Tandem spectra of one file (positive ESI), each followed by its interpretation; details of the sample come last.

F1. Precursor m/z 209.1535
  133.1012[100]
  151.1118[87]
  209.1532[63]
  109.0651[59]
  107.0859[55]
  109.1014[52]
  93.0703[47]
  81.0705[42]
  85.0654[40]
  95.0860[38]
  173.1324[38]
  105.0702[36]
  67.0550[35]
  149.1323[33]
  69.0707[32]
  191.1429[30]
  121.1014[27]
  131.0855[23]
Ion formula C13H21O2+; adduct and structure open. Collision energy 27.5.
Fragment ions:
  209.1532 precursor
  191.1429 C13H19O+
  173.1324 C13H17+
  151.1118 C10H15O+
  149.1323 C11H17+
  133.1012 C10H13+
  131.0855 C10H11+
  121.1014 C9H13+
  109.1014 C8H13+
  109.0651 C7H9O+
  107.0859 C8H11+
  105.0702 C8H9+
  95.0860 C7H11+
  93.0703 C7H9+
  85.0654 C5H9O+
  81.0705 C6H9+
  69.0707 C5H9+
  67.0550 C5H7+

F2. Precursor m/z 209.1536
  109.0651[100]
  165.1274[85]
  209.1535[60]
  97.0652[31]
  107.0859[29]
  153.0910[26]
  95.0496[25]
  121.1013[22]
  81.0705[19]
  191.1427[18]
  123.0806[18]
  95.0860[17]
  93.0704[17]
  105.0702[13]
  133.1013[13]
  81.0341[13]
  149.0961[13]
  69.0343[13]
Ion formula C13H21O2+; adduct and structure open. Collision energy 27.5.
Fragment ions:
  209.1535 precursor
  191.1427 C13H19O+
  165.1274 C11H17O+
  153.0910 C9H13O2+
  149.0961 C10H13O+
  133.1013 C10H13+
  123.0806 C8H11O+
  121.1013 C9H13+
  109.0651 C7H9O+
  107.0859 C8H11+
  105.0702 C8H9+
  97.0652 C6H9O+
  95.0860 C7H11+
  95.0496 C6H7O+
  93.0704 C7H9+
  81.0705 C6H9+
  81.0341 C5H5O+
  69.0343 C4H5O+

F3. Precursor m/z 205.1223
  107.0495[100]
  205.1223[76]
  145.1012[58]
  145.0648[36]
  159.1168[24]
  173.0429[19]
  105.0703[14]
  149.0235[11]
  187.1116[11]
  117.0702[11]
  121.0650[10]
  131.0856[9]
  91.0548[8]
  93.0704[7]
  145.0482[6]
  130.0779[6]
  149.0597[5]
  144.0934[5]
Ion formula C13H17O2+; adduct and structure open. Collision energy 27.5.
Fragment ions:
  205.1223 precursor
  187.1116 C13H15O+
  159.1168 C12H15+
  149.0597 C9H9O2+
  145.1012 C11H13+
  145.0648 C10H9O+
  131.0856 C10H11+
  121.0650 C8H9O+
  117.0702 C9H9+
  107.0495 C7H7O+
  105.0703 C8H9+
  93.0704 C7H9+
  91.0548 C7H7+

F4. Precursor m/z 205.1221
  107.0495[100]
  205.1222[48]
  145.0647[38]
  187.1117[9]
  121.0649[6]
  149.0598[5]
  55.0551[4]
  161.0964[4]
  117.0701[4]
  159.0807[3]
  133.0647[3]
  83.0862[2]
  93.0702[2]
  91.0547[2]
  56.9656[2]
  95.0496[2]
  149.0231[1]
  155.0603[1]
Ion formula C13H17O2+; adduct and structure open. Collision energy 27.5.
Fragment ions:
  205.1222 precursor
  187.1117 C13H15O+
  149.0598 C9H9O2+
  145.0647 C10H9O+
  121.0649 C8H9O+
  107.0495 C7H7O+

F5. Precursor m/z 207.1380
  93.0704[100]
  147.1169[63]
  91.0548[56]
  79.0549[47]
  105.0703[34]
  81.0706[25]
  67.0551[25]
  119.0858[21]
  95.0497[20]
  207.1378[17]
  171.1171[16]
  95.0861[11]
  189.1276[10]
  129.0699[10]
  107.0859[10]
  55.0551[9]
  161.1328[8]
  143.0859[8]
Ion formula C13H19O2+; adduct and structure open. Collision energy 27.5.
Fragment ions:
  207.1378 precursor
  189.1276 C13H17O+
  171.1171 C13H15+
  161.1328 C12H17+
  147.1169 C11H15+
  143.0859 C11H11+
  129.0699 C10H9+
  119.0858 C9H11+
  107.0859 C8H11+
  105.0703 C8H9+
  95.0861 C7H11+
  95.0497 C6H7O+
  93.0704 C7H9+
  91.0548 C7H7+
  81.0706 C6H9+
  79.0549 C6H7+
  67.0551 C5H7+
  55.0551 C4H7+

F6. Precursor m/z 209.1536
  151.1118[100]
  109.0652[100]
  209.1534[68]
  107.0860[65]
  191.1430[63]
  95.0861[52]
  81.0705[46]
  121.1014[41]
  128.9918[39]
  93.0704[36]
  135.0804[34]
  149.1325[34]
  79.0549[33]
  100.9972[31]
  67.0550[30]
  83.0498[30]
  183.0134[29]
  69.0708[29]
Ion formula C13H21O2+; adduct and structure open. Collision energy 27.5.
Fragment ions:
  209.1534 precursor
  191.1430 C13H19O+
  151.1118 C10H15O+
  149.1325 C11H17+
  135.0804 C9H11O+
  121.1014 C9H13+
  109.0652 C7H9O+
  107.0860 C8H11+
  95.0861 C7H11+
  93.0704 C7H9+
  83.0498 C5H7O+
  81.0705 C6H9+
  79.0549 C6H7+
  69.0708 C5H9+
  67.0550 C5H7+

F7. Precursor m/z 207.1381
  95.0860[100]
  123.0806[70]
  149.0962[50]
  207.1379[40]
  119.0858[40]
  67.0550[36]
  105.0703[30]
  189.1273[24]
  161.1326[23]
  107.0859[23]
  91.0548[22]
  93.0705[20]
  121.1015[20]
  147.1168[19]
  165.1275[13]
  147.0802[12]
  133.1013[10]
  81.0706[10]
Ion formula C13H19O2+; adduct and structure open. Collision energy 27.5.
Fragment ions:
  207.1379 precursor
  189.1273 C13H17O+
  165.1275 C11H17O+
  161.1326 C12H17+
  149.0962 C10H13O+
  147.1168 C11H15+
  147.0802 C10H11O+
  133.1013 C10H13+
  123.0806 C8H11O+
  121.1015 C9H13+
  119.0858 C9H11+
  107.0859 C8H11+
  105.0703 C8H9+
  95.0860 C7H11+
  93.0705 C7H9+
  91.0548 C7H7+
  81.0706 C6H9+
  67.0550 C5H7+
Possible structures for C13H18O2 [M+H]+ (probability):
  4-Oxo-b-ionone, CC(=O)C=CC1=C(C)C(=O)CCC1(C)C (8%)
  3,5,5-trimethyl-4-[(E)-3-oxobut-1-enyl]cyclohex-2-en-1-one, CC(=O)C=CC1C(C)=CC(=O)CC1(C)C (5%)
  other (87%)

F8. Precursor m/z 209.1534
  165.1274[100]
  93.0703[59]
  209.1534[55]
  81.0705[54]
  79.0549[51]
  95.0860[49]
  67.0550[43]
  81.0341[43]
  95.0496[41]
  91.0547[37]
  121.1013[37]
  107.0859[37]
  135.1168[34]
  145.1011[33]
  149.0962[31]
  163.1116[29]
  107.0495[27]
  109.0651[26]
Ion formula C13H21O2+; adduct and structure open. Collision energy 27.5.
Fragment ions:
  209.1534 precursor
  165.1274 C11H17O+
  163.1116 C11H15O+
  149.0962 C10H13O+
  145.1011 C11H13+
  135.1168 C10H15+
  121.1013 C9H13+
  109.0651 C7H9O+
  107.0859 C8H11+
  107.0495 C7H7O+
  95.0860 C7H11+
  95.0496 C6H7O+
  93.0703 C7H9+
  91.0547 C7H7+
  81.0705 C6H9+
  81.0341 C5H5O+
  79.0549 C6H7+
  67.0550 C5H7+

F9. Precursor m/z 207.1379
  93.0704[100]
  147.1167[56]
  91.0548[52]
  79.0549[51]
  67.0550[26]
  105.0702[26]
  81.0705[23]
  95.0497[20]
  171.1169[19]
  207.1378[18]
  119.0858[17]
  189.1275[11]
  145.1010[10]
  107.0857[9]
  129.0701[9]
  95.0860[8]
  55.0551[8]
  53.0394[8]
Ion formula C13H19O2+; adduct and structure open. Collision energy 27.5.
Fragment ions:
  207.1378 precursor
  189.1275 C13H17O+
  171.1169 C13H15+
  147.1167 C11H15+
  145.1010 C11H13+
  129.0701 C10H9+
  119.0858 C9H11+
  107.0857 C8H11+
  105.0702 C8H9+
  95.0860 C7H11+
  95.0497 C6H7O+
  93.0704 C7H9+
  91.0548 C7H7+
  81.0705 C6H9+
  79.0549 C6H7+
  67.0550 C5H7+
  55.0551 C4H7+
  53.0394 C4H5+

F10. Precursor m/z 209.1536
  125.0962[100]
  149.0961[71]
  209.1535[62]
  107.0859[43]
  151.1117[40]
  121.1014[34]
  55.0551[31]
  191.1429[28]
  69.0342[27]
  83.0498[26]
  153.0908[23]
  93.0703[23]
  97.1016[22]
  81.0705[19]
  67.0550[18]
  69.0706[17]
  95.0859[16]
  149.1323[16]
Ion formula C13H21O2+; adduct and structure open. Collision energy 27.5.
Fragment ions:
  209.1535 precursor
  191.1429 C13H19O+
  153.0908 C9H13O2+
  151.1117 C10H15O+
  149.1323 C11H17+
  149.0961 C10H13O+
  125.0962 C8H13O+
  121.1014 C9H13+
  107.0859 C8H11+
  97.1016 C7H13+
  95.0859 C7H11+
  93.0703 C7H9+
  83.0498 C5H7O+
  81.0705 C6H9+
  69.0706 C5H9+
  69.0342 C4H5O+
  67.0550 C5H7+
  55.0551 C4H7+

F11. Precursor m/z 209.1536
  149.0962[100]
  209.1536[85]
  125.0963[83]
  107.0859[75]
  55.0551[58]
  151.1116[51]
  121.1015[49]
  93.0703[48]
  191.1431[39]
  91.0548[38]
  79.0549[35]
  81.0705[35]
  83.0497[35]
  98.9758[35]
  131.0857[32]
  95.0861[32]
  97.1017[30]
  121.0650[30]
Ion formula C13H21O2+; adduct and structure open. Collision energy 27.5.
Fragment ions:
  209.1536 precursor
  191.1431 C13H19O+
  151.1116 C10H15O+
  149.0962 C10H13O+
  131.0857 C10H11+
  125.0963 C8H13O+
  121.1015 C9H13+
  121.0650 C8H9O+
  107.0859 C8H11+
  97.1017 C7H13+
  95.0861 C7H11+
  93.0703 C7H9+
  91.0548 C7H7+
  83.0497 C5H7O+
  81.0705 C6H9+
  79.0549 C6H7+
  55.0551 C4H7+
Possible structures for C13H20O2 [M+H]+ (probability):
  CC(=O)C=CC12OC1(C)CCCC2(C)C (19%)
  Theaspirone, CC1=CC(=O)CC(C)(C)C12CCC(C)O2 (3%)
  other (78%)

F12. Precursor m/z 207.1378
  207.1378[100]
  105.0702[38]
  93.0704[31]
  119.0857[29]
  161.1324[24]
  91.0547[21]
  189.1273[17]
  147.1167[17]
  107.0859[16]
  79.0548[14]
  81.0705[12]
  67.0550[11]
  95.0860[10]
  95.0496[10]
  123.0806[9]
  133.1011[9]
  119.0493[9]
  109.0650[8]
Ion formula C13H19O2+; adduct and structure open. Collision energy 27.5.
Fragment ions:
  207.1378 precursor
  189.1273 C13H17O+
  161.1324 C12H17+
  147.1167 C11H15+
  133.1011 C10H13+
  123.0806 C8H11O+
  119.0857 C9H11+
  119.0493 C8H7O+
  109.0650 C7H9O+
  107.0859 C8H11+
  105.0702 C8H9+
  95.0860 C7H11+
  95.0496 C6H7O+
  93.0704 C7H9+
  91.0547 C7H7+
  81.0705 C6H9+
  79.0548 C6H7+
  67.0550 C5H7+

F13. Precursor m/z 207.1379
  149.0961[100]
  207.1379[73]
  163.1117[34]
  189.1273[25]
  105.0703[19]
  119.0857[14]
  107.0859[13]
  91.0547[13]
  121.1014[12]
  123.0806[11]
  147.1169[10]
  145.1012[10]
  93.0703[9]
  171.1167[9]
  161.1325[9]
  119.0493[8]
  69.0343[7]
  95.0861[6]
C13H19O2+; most likely C13H18O2 as [M+H]+. No structure assigned. Collision energy 27.5.
Fragment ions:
  207.1379 precursor
  189.1273 C13H17O+
  171.1167 C13H15+
  163.1117 C11H15O+
  161.1325 C12H17+
  149.0961 C10H13O+
  147.1169 C11H15+
  145.1012 C11H13+
  123.0806 C8H11O+
  121.1014 C9H13+
  119.0857 C9H11+
  119.0493 C8H7O+
  107.0859 C8H11+
  105.0703 C8H9+
  95.0861 C7H11+
  93.0703 C7H9+
  91.0547 C7H7+
  69.0343 C4H5O+
Possible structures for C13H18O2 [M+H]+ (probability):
  4-Oxo-b-ionone, CC(=O)C=CC1=C(C)C(=O)CCC1(C)C (7%)
  CC1=CCC2(O1)C(C)=CC(=O)CC2(C)C (6%)
  3,5,5-trimethyl-4-[(E)-3-oxobut-1-enyl]cyclohex-3-en-1-one, CC(=O)C=CC1=C(C)CC(=O)CC1(C)C (5%)
  other (82%)

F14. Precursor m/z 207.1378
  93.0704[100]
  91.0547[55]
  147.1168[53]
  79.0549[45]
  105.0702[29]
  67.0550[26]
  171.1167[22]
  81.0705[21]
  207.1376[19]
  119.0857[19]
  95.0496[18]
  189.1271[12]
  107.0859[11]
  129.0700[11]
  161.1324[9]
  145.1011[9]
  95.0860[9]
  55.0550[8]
Ion formula C13H19O2+; adduct and structure open. Collision energy 27.5.
Fragment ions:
  207.1376 precursor
  189.1271 C13H17O+
  171.1167 C13H15+
  161.1324 C12H17+
  147.1168 C11H15+
  145.1011 C11H13+
  129.0700 C10H9+
  119.0857 C9H11+
  107.0859 C8H11+
  105.0702 C8H9+
  95.0860 C7H11+
  95.0496 C6H7O+
  93.0704 C7H9+
  91.0547 C7H7+
  81.0705 C6H9+
  79.0549 C6H7+
  67.0550 C5H7+
  55.0550 C4H7+

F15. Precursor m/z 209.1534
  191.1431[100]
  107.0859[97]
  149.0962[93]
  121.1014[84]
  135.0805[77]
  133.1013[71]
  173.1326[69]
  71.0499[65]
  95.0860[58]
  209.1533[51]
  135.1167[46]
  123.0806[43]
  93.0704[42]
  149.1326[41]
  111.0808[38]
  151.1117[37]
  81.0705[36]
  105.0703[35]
Ion formula C13H21O2+; adduct and structure open. Collision energy 27.5.
Fragment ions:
  209.1533 precursor
  191.1431 C13H19O+
  173.1326 C13H17+
  151.1117 C10H15O+
  149.1326 C11H17+
  149.0962 C10H13O+
  135.1167 C10H15+
  135.0805 C9H11O+
  133.1013 C10H13+
  123.0806 C8H11O+
  121.1014 C9H13+
  111.0808 C7H11O+
  107.0859 C8H11+
  105.0703 C8H9+
  95.0860 C7H11+
  93.0704 C7H9+
  81.0705 C6H9+
  71.0499 C4H7O+

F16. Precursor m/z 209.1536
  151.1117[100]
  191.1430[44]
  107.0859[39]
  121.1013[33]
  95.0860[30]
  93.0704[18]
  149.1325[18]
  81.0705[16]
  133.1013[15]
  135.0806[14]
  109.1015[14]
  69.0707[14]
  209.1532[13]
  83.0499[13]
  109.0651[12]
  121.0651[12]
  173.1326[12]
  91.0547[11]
Ion formula C13H21O2+; adduct and structure open. Collision energy 27.5.
Fragment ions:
  209.1532 precursor
  191.1430 C13H19O+
  173.1326 C13H17+
  151.1117 C10H15O+
  149.1325 C11H17+
  135.0806 C9H11O+
  133.1013 C10H13+
  121.1013 C9H13+
  121.0651 C8H9O+
  109.1015 C8H13+
  109.0651 C7H9O+
  107.0859 C8H11+
  95.0860 C7H11+
  93.0704 C7H9+
  91.0547 C7H7+
  83.0499 C5H7O+
  81.0705 C6H9+
  69.0707 C5H9+

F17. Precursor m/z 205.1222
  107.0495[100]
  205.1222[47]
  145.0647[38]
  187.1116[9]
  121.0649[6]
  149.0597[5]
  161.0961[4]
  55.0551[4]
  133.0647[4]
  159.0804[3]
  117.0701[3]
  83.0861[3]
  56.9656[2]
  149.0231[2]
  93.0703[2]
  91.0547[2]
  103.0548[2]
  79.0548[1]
Ion formula C13H17O2+; adduct and structure open. Collision energy 27.5.
Fragment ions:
  205.1222 precursor
  187.1116 C13H15O+
  149.0597 C9H9O2+
  145.0647 C10H9O+
  121.0649 C8H9O+
  107.0495 C7H7O+

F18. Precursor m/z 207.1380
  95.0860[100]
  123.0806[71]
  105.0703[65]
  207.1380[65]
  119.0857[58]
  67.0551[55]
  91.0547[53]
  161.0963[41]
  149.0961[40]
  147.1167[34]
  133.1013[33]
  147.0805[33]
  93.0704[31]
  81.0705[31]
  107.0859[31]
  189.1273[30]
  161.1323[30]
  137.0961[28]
Ion formula C13H19O2+; adduct and structure open. Collision energy 27.5.
Fragment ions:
  207.1380 precursor
  189.1273 C13H17O+
  161.1323 C12H17+
  161.0963 C11H13O+
  149.0961 C10H13O+
  147.1167 C11H15+
  147.0805 C10H11O+
  137.0961 C9H13O+
  133.1013 C10H13+
  123.0806 C8H11O+
  119.0857 C9H11+
  107.0859 C8H11+
  105.0703 C8H9+
  95.0860 C7H11+
  93.0704 C7H9+
  91.0547 C7H7+
  81.0705 C6H9+
  67.0551 C5H7+
Possible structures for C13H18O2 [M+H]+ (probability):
  4-Oxo-b-ionone, CC(=O)C=CC1=C(C)C(=O)CCC1(C)C (8%)
  3,5,5-trimethyl-4-[(E)-3-oxobut-1-enyl]cyclohex-2-en-1-one, CC(=O)C=CC1C(C)=CC(=O)CC1(C)C (5%)
  other (87%)

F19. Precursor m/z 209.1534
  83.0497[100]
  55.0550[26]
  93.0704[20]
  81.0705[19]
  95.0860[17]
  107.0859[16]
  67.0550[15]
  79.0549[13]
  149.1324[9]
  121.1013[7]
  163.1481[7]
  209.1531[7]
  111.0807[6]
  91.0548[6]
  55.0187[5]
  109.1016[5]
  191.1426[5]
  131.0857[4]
Ion formula C13H21O2+; adduct and structure open. Collision energy 27.5.
Fragment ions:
  209.1531 precursor
  163.1481 C12H19+
  149.1324 C11H17+
  121.1013 C9H13+
  111.0807 C7H11O+
  109.1016 C8H13+
  107.0859 C8H11+
  95.0860 C7H11+
  93.0704 C7H9+
  91.0548 C7H7+
  83.0497 C5H7O+
  81.0705 C6H9+
  79.0549 C6H7+
  67.0550 C5H7+
  55.0550 C4H7+
  55.0187 C3H3O+

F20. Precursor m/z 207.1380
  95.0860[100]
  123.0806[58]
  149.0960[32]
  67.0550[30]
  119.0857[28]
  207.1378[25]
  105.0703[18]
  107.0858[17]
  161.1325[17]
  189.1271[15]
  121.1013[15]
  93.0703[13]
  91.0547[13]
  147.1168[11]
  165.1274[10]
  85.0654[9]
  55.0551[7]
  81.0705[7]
Ion formula C13H19O2+; adduct and structure open. Collision energy 27.5.
Fragment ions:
  207.1378 precursor
  189.1271 C13H17O+
  165.1274 C11H17O+
  161.1325 C12H17+
  149.0960 C10H13O+
  147.1168 C11H15+
  123.0806 C8H11O+
  121.1013 C9H13+
  119.0857 C9H11+
  107.0858 C8H11+
  105.0703 C8H9+
  95.0860 C7H11+
  93.0703 C7H9+
  91.0547 C7H7+
  85.0654 C5H9O+
  81.0705 C6H9+
  67.0550 C5H7+
  55.0551 C4H7+
Possible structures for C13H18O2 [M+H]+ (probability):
  4-Oxo-b-ionone, CC(=O)C=CC1=C(C)C(=O)CCC1(C)C (8%)
  3,5,5-trimethyl-4-[(E)-3-oxobut-1-enyl]cyclohex-2-en-1-one, CC(=O)C=CC1C(C)=CC(=O)CC1(C)C (5%)
  other (87%)

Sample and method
Source given for the study: Cucurbita moschata
Acquired on: Q Exactive
Data set: Reference metabolome of Cucurbita moschata, several tissues, redundant spectra removed
